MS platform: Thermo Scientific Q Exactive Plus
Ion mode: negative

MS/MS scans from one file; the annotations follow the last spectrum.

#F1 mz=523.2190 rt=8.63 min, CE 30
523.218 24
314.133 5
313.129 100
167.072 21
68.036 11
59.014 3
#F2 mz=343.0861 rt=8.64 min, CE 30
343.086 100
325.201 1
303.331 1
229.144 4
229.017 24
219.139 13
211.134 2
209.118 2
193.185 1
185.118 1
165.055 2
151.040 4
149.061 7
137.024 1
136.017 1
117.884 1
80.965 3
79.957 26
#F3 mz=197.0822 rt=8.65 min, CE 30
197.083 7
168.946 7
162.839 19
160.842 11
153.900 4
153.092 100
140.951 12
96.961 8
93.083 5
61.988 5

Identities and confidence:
F1 (523.2190): Ion formula probably C26H35O11-. (p = 0.88)
F2 (343.0861): C15H19O7S-; most likely C15H20O7S as [M-H]-. No structure assigned. (p = 0.80).
Ranked candidates for C15H20O7S [M-H]-: gamma-CEHC sulfate, Cc1c(OS(=O)(=O)O)cc2c(c1C)OC(C)(CCC(=O)O)CC2 0.50; other 0.50
F3 (197.0822): C10H13O4-; most likely C10H14O4 as [M-H]-. No structure assigned. (p = 0.98).
Ranked candidates for C10H14O4 [M-H]-: Camphanic acid, CC12CCC(C(=O)O)(OC1=O)C2(C)C 0.06; other 0.94
